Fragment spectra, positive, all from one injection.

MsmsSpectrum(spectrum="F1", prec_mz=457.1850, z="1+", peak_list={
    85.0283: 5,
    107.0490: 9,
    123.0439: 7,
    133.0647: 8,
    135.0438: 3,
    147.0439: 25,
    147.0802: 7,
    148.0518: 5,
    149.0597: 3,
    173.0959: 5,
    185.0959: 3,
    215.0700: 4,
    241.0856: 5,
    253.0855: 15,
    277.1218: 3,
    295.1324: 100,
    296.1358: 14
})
Ion formula C25H29O8+; adduct and structure open. Estimated probability 0.93. Observed at 224 s.
Annotated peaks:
85.0283 = C4H5O2+
107.0490 = C7H7O+
123.0439 = C7H7O2+
133.0647 = C9H9O+
147.0439 = C9H7O2+
147.0802 = C10H11O+
173.0959 = C12H13O+
215.0700 = C13H11O3+
241.0856 = C15H13O3+
253.0855 = C16H13O3+
295.1324 = C19H19O3+ loss of C6H10O5

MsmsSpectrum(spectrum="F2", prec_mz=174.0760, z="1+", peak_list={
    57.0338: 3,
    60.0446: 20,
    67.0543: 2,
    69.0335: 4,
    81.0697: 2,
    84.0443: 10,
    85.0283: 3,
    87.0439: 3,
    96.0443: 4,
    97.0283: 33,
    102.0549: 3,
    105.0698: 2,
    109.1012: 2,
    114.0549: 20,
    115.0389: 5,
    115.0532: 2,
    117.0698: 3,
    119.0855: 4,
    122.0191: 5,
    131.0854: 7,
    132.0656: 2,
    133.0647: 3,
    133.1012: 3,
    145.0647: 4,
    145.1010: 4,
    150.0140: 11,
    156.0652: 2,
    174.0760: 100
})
Ion formula C7H12NO4+; adduct and structure open. Estimated probability 1.00. Observed at 243 s.
Annotated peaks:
57.0338 = C3H5O+ loss of C4H7NO3
60.0446 = C2H6NO+ loss of C5H6O3
67.0543 = C5H7+ loss of C2H5NO4
69.0335 = C4H5O+ loss of C3H7NO3
81.0697 = C6H9+ loss of CH3NO4
84.0443 = C4H6NO+ loss of C3H6O3
85.0283 = C4H5O2+ loss of C3H7NO2
87.0439 = C4H7O2+ loss of C3H5NO2
96.0443 = C5H6NO+ loss of C2H6O3
97.0283 = C5H5O2+ loss of C2H7NO2
102.0549 = C4H8NO2+ loss of C3H4O2
114.0549 = C5H8NO2+ loss of C2H4O2
115.0389 = C5H7O3+ loss of C2H5NO
132.0656 = C5H10NO3+ loss of C2H2O
156.0652 = C7H10NO3+ loss of H2O
174.0760 = precursor

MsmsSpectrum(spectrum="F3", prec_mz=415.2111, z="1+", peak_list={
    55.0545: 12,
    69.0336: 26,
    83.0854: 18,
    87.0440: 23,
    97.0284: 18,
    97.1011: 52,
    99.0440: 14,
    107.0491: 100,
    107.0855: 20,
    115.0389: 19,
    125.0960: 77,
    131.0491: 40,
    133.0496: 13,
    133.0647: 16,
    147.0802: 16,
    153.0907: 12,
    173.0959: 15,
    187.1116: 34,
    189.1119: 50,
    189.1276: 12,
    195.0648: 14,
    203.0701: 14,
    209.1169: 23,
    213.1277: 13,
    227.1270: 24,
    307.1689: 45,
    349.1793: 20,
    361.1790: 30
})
Ion formula C24H31O6+; adduct and structure open. Estimated probability 0.98. Observed at 243 s.
Annotated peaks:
55.0545 = C4H7+
69.0336 = C4H5O+
83.0854 = C6H11+
87.0440 = C4H7O2+
97.0284 = C5H5O2+
97.1011 = C7H13+
99.0440 = C5H7O2+
107.0491 = C7H7O+
107.0855 = C8H11+
115.0389 = C5H7O3+
125.0960 = C8H13O+
131.0491 = C9H7O+
133.0496 = C5H9O4+
133.0647 = C9H9O+
147.0802 = C10H11O+
153.0907 = C9H13O2+
173.0959 = C12H13O+
187.1116 = C13H15O+
189.1119 = C9H17O4+
189.1276 = C13H17O+
195.0648 = C10H11O4+
203.0701 = C12H11O3+
209.1169 = C12H17O3+
213.1277 = C15H17O+
227.1270 = C12H19O4+ loss of C12H12O2
307.1689 = C21H23O2+ loss of C3H8O4
349.1793 = C23H25O3+ loss of CH6O3
361.1790 = C24H25O3+ loss of 3 H2O

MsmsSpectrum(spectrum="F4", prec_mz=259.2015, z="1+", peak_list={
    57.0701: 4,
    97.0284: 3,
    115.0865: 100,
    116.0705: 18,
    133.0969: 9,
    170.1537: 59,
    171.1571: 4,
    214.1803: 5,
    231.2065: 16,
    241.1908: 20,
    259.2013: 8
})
Ion C13H27N2O3+, likely [M+H]+ of C13H26N2O3; structure open. Estimated probability 0.79. Observed at 241 s.
Annotated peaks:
115.0865 = C5H11N2O+ loss of C8H16O2
116.0705 = C5H10NO2+ loss of C8H17NO
133.0969 = C5H13N2O2+ loss of C8H14O
170.1537 = C10H20NO+ loss of C3H7NO2
214.1803 = C12H24NO2+ loss of CH3NO
231.2065 = C12H27N2O2+ loss of CO
241.1908 = C13H25N2O2+ loss of H2O
259.2013 = precursor

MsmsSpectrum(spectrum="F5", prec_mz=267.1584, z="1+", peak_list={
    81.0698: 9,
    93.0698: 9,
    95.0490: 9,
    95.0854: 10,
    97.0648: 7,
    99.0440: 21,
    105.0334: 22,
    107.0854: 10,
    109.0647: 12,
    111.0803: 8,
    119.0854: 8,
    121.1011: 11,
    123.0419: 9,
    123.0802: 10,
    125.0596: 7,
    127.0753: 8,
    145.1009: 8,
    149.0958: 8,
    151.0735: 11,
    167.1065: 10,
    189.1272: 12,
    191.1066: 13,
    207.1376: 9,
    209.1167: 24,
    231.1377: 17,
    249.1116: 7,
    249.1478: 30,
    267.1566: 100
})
No annotation. Observed at 237 s.

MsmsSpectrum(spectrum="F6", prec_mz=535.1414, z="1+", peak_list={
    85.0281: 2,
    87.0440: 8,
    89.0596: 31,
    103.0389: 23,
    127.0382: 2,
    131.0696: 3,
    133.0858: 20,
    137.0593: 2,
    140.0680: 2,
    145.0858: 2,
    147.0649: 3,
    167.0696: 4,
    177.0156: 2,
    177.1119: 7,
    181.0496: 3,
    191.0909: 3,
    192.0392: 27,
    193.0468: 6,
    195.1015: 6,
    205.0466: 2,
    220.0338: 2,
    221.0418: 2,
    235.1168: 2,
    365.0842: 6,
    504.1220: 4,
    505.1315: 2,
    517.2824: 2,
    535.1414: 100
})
Ion C23H28NaO13+, likely [M+Na]+ of C23H28O13; structure open. Likely class: Tannins. Estimated probability 0.97. Observed at 187 s.
Structure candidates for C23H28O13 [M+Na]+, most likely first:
COc1cc(OC2OC(COC(=O)c3cc(OC)c(O)c(OC)c3)C(O)C(O)C2O)cc(OC)c1O (in silico): 15%
COc1cc(C(=O)OCC2OC(Oc3c(OC)cc(O)cc3OC)C(O)C(O)C2O)cc(OC)c1O: 13%
COc1cc(C(=O)OCC2OC(Oc3cc(O)c(OC)c(OC)c3)C(O)C(O)C2O)cc(OC)c1O: 9%
not listed: 63%
Annotated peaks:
85.0281 = C4H5O2+
87.0440 = C4H7O2+
89.0596 = C4H9O2+
103.0389 = C4H7O3+
127.0382 = C6H7O3+
131.0696 = C6H11O3+
133.0858 = C6H13O3+
137.0593 = C8H9O2+
145.0858 = C7H13O3+
147.0649 = C6H11O4+
167.0696 = C9H11O3+
177.0156 = C7H6NaO4+
177.1119 = C8H17O4+
181.0496 = C9H9O4+
191.0909 = C8H15O5+
192.0392 = C8H9NaO4+•
193.0468 = C8H10NaO4+
195.1015 = C11H15O3+
205.0466 = C9H10NaO4+
221.0418 = C9H10NaO5+
235.1168 = C10H19O6+
365.0842 = C15H18NaO9+ loss of C8H10O4
504.1220 = C22H25NaO12+•
505.1315 = C22H26NaO12+ loss of CH2O
535.1414 = precursor

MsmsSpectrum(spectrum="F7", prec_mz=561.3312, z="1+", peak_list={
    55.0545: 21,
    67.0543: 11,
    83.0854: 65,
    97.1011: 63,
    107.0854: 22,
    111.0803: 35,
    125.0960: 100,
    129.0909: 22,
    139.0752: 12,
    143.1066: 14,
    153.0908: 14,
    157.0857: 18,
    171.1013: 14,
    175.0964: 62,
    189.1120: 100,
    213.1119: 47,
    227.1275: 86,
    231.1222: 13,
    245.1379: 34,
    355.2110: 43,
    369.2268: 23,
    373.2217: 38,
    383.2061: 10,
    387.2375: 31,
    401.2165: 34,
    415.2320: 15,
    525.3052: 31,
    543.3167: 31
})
Level 4: C27H41FN8O4 | [M+H]+. Observed at 328 s.
Annotated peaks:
55.0545 = C4H7+
67.0543 = C5H7+
83.0854 = C6H11+
97.1011 = C7H13+
107.0854 = C8H11+
111.0803 = C7H11O+
125.0960 = C8H13O+
129.0909 = C7H13O2+
139.0752 = C8H11O2+
143.1066 = C8H15O2+
153.0908 = C9H13O2+
157.0857 = C8H13O3+
171.1013 = C9H15O3+
175.0964 = C8H15O4+
189.1120 = C9H17O4+
213.1119 = C11H17O4+
227.1275 = C12H19O4+
231.1222 = C10H13N7+•
245.1379 = C11H15N7+•
355.2110 = C18H25N7O+•
415.2320 = C20H29N7O3+•
525.3052 = C27H39N7O4+•

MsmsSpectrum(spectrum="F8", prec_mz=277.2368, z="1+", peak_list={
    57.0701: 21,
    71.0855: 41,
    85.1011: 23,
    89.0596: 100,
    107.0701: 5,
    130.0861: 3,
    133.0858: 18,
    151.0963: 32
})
Ion formula C15H33O4+; adduct and structure open. Likely class: Organooxygen compounds. Estimated probability 1.00. Observed at 365 s.
Annotated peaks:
57.0701 = C4H9+
71.0855 = C5H11+
85.1011 = C6H13+ loss of C9H20O4
107.0701 = C4H11O3+ loss of C11H22O
151.0963 = C6H15O4+ loss of C9H18

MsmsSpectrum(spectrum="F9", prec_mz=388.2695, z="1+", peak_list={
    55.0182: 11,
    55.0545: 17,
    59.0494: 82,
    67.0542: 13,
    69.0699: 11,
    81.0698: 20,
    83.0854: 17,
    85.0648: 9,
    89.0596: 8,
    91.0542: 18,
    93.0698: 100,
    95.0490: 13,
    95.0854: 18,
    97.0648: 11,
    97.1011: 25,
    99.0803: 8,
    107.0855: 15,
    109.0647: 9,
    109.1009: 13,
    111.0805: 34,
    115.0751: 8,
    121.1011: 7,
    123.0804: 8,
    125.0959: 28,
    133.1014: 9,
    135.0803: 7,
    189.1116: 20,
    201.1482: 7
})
Ion C20H38NO6+, likely [M+NH4]+ of C20H34O6; structure open. Estimated probability 0.84. Observed at 352 s.
Annotated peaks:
55.0182 = C3H3O+
55.0545 = C4H7+
59.0494 = C3H7O+
67.0542 = C5H7+
69.0699 = C5H9+
81.0698 = C6H9+
83.0854 = C6H11+
85.0648 = C5H9O+
89.0596 = C4H9O2+
91.0542 = C7H7+
93.0698 = C7H9+
95.0490 = C6H7O+
95.0854 = C7H11+
97.0648 = C6H9O+
97.1011 = C7H13+
99.0803 = C6H11O+
107.0855 = C8H11+
109.0647 = C7H9O+
109.1009 = C8H13+
111.0805 = C7H11O+
115.0751 = C6H11O2+
121.1011 = C9H13+
123.0804 = C8H11O+
125.0959 = C8H13O+
133.1014 = C10H13+
135.0803 = C9H11O+
189.1116 = C9H17O4+ loss of C11H21NO2
201.1482 = C11H21O3+ loss of C9H17NO3

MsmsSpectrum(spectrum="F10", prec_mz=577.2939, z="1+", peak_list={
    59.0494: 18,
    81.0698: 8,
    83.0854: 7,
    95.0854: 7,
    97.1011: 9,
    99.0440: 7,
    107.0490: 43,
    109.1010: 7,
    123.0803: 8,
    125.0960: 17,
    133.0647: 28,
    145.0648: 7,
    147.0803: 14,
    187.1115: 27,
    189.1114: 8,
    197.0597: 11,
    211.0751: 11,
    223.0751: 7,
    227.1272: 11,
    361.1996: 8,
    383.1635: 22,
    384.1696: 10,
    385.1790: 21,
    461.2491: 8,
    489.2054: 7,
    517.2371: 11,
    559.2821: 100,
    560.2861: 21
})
Precursor ion composition C38H41O5+; no structure assigned. Observed at 320 s.
Annotated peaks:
59.0494 = C3H7O+
81.0698 = C6H9+
83.0854 = C6H11+
95.0854 = C7H11+
97.1011 = C7H13+
99.0440 = C5H7O2+
107.0490 = C7H7O+
109.1010 = C8H13+
123.0803 = C8H11O+
125.0960 = C8H13O+
133.0647 = C9H9O+
145.0648 = C10H9O+
147.0803 = C10H11O+
187.1115 = C13H15O+
189.1114 = C9H17O4+
197.0597 = C13H9O2+
211.0751 = C14H11O2+
223.0751 = C15H11O2+
227.1272 = C12H19O4+
361.1996 = C21H29O5+
383.1635 = C26H23O3+ loss of C12H18O2
385.1790 = C26H25O3+ loss of C12H16O2
489.2054 = C33H29O4+ loss of C5H12O
517.2371 = C35H33O4+ loss of C3H8O
559.2821 = C38H39O4+ loss of H2O

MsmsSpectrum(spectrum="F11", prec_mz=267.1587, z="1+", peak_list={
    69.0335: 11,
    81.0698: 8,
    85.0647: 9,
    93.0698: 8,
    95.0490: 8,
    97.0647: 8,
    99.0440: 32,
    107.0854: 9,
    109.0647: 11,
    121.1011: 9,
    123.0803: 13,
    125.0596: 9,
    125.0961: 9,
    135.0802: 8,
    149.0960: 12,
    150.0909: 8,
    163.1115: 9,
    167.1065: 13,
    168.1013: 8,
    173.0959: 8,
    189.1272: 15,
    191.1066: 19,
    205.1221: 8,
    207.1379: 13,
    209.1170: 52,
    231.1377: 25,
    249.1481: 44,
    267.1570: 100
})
No confident match or formula. Observed at 216 s.

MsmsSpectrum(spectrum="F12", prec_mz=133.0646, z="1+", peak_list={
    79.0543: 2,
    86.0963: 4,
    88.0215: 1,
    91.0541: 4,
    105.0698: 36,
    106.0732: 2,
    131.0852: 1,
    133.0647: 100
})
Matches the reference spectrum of cinnamaldehyde. Formula C9H8O, ion [M+H]+, structure O=CC=Cc1ccccc1. Compound class: Phenylpropanoids and polyketides / Cinnamaldehydes. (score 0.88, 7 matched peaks). Observed at 219 s.
Annotated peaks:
79.0543 = C6H7+ loss of C3H2O
91.0541 = C7H7+ loss of C2H2O
105.0698 = C8H9+ loss of CO
133.0647 = precursor

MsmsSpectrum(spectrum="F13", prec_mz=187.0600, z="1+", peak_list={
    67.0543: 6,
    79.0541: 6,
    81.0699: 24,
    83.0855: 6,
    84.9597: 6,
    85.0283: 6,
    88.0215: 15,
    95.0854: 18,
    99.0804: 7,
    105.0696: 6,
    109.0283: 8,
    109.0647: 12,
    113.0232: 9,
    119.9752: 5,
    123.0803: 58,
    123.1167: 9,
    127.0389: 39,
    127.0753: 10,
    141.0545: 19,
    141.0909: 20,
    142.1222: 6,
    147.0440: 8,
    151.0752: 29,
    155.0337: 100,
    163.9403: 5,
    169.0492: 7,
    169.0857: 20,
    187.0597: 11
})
Ion C8H11O5+, likely [M+H]+ of C8H10O5; structure open. Estimated probability 0.81. Observed at 91 s.
Structure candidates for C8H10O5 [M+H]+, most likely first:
methyl 2-(3-methoxy-5-oxo-2H-furan-2-yl)acetate, COC(=O)CC1OC(=O)C=C1OC: 18%
not listed: 82%
Annotated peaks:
67.0543 = C5H7+ loss of C3H4O5
79.0541 = C6H7+ loss of C2H4O5
81.0699 = C6H9+ loss of C2H2O5
85.0283 = C4H5O2+ loss of C4H6O3
99.0804 = C6H11O+ loss of C2O4
109.0283 = C6H5O2+ loss of C2H6O3
109.0647 = C7H9O+ loss of CH2O4
113.0232 = C5H5O3+ loss of C3H6O2
127.0389 = C6H7O3+ loss of C2H4O2
141.0545 = C7H9O3+ loss of CH2O2
155.0337 = C7H7O4+ loss of CH4O
169.0492 = C8H9O4+ loss of H2O
187.0597 = precursor

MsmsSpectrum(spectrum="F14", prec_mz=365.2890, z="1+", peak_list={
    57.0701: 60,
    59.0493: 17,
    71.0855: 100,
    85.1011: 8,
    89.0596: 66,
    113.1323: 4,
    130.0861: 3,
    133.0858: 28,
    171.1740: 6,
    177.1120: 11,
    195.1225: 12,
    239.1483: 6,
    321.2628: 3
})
Ion C19H41O6+, likely [M+H]+ of C19H40O6; structure open. Likely class: Organooxygen compounds. Estimated probability 0.97. Observed at 364 s.
Structure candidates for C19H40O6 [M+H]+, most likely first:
3,6,9,12,15-Pentaoxatetracosan-1-ol, CCCCCCCCCOCCOCCOCCOCCOCCO: 30%
CC(C)CCCCCCOCCOCCOCCOCCOCCO: 12%
CCCCCC(C)CCOCCOCCOCCOCCOCCO: 4%
CCC(C)CCCCCOCCOCCOCCOCCOCCO: 4%
not listed: 50%
Annotated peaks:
57.0701 = C4H9+
59.0493 = C3H7O+
71.0855 = C5H11+
85.1011 = C6H13+
89.0596 = C4H9O2+
133.0858 = C6H13O3+
171.1740 = C11H23O+ loss of C8H18O5
177.1120 = C8H17O4+ loss of C11H24O2
195.1225 = C8H19O5+ loss of C11H22O
239.1483 = C10H23O6+ loss of C9H18

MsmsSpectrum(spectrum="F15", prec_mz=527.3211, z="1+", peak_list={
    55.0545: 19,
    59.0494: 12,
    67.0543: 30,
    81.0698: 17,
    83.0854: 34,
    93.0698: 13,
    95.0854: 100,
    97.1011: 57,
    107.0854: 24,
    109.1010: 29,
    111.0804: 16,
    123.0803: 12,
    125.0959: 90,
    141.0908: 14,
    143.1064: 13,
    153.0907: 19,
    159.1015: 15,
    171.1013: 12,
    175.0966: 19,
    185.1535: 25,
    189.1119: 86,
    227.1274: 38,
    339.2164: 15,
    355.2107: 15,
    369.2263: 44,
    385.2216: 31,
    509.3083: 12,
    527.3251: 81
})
Unassigned. Observed at 349 s.

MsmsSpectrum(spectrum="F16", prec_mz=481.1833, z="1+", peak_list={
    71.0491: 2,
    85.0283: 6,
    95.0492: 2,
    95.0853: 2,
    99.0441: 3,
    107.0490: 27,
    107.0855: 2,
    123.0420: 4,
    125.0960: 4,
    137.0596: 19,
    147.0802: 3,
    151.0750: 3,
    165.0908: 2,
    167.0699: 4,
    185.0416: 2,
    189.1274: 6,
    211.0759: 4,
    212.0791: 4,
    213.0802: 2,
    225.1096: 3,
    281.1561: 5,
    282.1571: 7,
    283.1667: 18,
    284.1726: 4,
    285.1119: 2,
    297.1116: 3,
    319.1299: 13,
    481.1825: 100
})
Ion C25H30NaO8+, likely [M+Na]+ of C25H30O8; structure open. Estimated probability 0.97. Observed at 253 s.
Annotated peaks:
71.0491 = C4H7O+
85.0283 = C4H5O2+
95.0492 = C6H7O+
95.0853 = C7H11+
99.0441 = C5H7O2+
107.0490 = C7H7O+
107.0855 = C8H11+
123.0420 = C5H8NaO2+
125.0960 = C8H13O+
137.0596 = C8H9O2+
147.0802 = C10H11O+
151.0750 = C9H11O2+
165.0908 = C10H13O2+
167.0699 = C9H11O3+
185.0416 = C6H10NaO5+
189.1274 = C13H17O+
211.0759 = C14H11O2+
225.1096 = C10H18NaO4+
283.1667 = C17H24NaO2+ loss of C8H6O6
285.1119 = C17H17O4+ loss of C8H13NaO4
297.1116 = C18H17O4+ loss of C7H13NaO4
319.1299 = C19H20NaO3+ loss of C6H10O5
481.1825 = precursor

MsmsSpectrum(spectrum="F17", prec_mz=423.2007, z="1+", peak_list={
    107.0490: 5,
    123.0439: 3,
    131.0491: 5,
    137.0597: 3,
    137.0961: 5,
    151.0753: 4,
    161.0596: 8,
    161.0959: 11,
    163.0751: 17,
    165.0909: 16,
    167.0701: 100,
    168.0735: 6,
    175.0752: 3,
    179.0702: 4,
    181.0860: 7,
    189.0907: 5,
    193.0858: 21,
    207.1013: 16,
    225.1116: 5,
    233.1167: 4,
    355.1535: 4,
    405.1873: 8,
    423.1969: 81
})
No annotation. Observed at 191 s.

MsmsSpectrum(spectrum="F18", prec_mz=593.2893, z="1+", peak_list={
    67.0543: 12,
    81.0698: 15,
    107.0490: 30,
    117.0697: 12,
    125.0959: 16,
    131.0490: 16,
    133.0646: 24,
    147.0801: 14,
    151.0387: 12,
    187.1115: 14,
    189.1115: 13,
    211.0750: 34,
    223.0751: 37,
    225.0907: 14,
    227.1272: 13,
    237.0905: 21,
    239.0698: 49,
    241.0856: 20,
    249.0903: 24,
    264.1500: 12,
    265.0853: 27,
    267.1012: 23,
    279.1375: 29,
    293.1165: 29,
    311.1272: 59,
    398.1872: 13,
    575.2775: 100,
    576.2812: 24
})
Tentative composition C38H41O6+. Estimated probability 0.56. Observed at 353 s.
Annotated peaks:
67.0543 = C5H7+
81.0698 = C6H9+
107.0490 = C7H7O+
117.0697 = C9H9+
125.0959 = C8H13O+
131.0490 = C9H7O+
133.0646 = C9H9O+
147.0801 = C10H11O+
151.0387 = C8H7O3+
187.1115 = C13H15O+
189.1115 = C9H17O4+
211.0750 = C14H11O2+
223.0751 = C15H11O2+
225.0907 = C15H13O2+
227.1272 = C12H19O4+
237.0905 = C16H13O2+
239.0698 = C15H11O3+
241.0856 = C15H13O3+
249.0903 = C17H13O2+
264.1500 = C19H20O+•
265.0853 = C17H13O3+
267.1012 = C17H15O3+
279.1375 = C19H19O2+
293.1165 = C19H17O3+
311.1272 = C19H19O4+
398.1872 = C27H26O3+•
575.2775 = C38H39O5+ loss of H2O

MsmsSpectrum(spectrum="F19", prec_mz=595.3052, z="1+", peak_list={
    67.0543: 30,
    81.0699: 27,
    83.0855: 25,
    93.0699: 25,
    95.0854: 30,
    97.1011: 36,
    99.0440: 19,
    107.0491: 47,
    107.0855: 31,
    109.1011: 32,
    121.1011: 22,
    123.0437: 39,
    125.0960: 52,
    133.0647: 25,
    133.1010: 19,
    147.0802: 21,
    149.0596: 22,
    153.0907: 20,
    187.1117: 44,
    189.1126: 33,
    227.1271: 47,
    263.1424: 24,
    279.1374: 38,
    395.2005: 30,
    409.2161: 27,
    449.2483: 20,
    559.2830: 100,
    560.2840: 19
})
Ion formula C38H43O6+; adduct and structure open. Another ion of the same compound would help confirm this. Estimated probability 0.95. Observed at 376 s.
Annotated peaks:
67.0543 = C5H7+
81.0699 = C6H9+
83.0855 = C6H11+
93.0699 = C7H9+
95.0854 = C7H11+
97.1011 = C7H13+
99.0440 = C5H7O2+
107.0491 = C7H7O+
107.0855 = C8H11+
109.1011 = C8H13+
121.1011 = C9H13+
123.0437 = C7H7O2+
125.0960 = C8H13O+
133.0647 = C9H9O+
133.1010 = C10H13+
147.0802 = C10H11O+
149.0596 = C9H9O2+
153.0907 = C9H13O2+
187.1117 = C13H15O+
189.1126 = C9H17O4+
227.1271 = C12H19O4+
263.1424 = C19H19O+
279.1374 = C19H19O2+
395.2005 = C28H27O2+
409.2161 = C29H29O2+ loss of C9H14O4
449.2483 = C32H33O2+ loss of C6H10O4
559.2830 = C38H39O4+ loss of 2 H2O

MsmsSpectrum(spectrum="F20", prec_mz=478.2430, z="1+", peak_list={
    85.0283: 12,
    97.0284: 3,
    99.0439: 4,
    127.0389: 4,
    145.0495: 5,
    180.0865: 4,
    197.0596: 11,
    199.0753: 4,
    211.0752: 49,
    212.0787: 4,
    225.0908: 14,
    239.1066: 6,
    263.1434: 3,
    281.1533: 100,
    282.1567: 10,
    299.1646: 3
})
Ion C25H36NO8+, likely [M+NH4]+ of C25H32O8; structure open. Estimated probability 0.98. Observed at 230 s.
Annotated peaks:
85.0283 = C4H5O2+
127.0389 = C6H7O3+
145.0495 = C6H9O4+
197.0596 = C13H9O2+
199.0753 = C13H11O2+
211.0752 = C14H11O2+
225.0908 = C15H13O2+
239.1066 = C16H15O2+
281.1533 = C19H21O2+ loss of C6H15NO6

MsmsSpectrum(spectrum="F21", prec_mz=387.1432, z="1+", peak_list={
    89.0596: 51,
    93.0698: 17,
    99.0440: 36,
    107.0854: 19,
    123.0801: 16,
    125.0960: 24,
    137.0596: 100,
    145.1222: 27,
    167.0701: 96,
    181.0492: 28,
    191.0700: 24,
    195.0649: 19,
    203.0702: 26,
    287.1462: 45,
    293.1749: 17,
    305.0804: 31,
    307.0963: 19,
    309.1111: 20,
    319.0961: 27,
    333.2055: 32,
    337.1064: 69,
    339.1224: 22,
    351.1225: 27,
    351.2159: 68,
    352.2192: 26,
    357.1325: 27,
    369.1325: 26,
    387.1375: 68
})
No annotation. Observed at 269 s.

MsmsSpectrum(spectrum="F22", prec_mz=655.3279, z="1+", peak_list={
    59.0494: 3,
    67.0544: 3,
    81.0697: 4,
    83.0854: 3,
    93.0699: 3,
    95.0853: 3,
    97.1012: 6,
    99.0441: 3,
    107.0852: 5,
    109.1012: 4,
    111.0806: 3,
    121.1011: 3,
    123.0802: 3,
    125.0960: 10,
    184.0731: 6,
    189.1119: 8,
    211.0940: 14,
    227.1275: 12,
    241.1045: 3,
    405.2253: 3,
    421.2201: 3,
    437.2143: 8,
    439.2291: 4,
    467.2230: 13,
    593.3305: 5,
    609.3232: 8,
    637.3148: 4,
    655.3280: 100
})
Best formula C31H40F2N10O4 as [M+H]+; not identified further. Observed at 334 s.
Annotated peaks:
59.0494 = C3H7O+
67.0544 = C5H7+
81.0697 = C6H9+
83.0854 = C6H11+
93.0699 = C7H9+
95.0853 = C7H11+
97.1012 = C7H13+
99.0441 = C5H7O2+
107.0852 = C8H11+
109.1012 = C8H13+
111.0806 = C7H11O+
121.1011 = C9H13+
123.0802 = C8H11O+
125.0960 = C8H13O+
189.1119 = C9H17O4+
227.1275 = C12H19O4+
593.3305 = C29H41N10O4+ loss of C2F2
609.3232 = C30H39F2N10O2+ loss of CH2O2
637.3148 = C31H39F2N10O3+ loss of H2O
655.3280 = precursor

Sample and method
Source given for the study: built environment
Mass spectrometer: Q Exactive
Preparation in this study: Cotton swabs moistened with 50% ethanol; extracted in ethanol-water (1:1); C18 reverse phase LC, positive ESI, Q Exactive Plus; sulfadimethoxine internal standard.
Sample: method: C18 positive ESI Q Exactive Plus; setting: office building; extract: 50% ethanol; material: plastic surface swab; surface location: counter top
Project: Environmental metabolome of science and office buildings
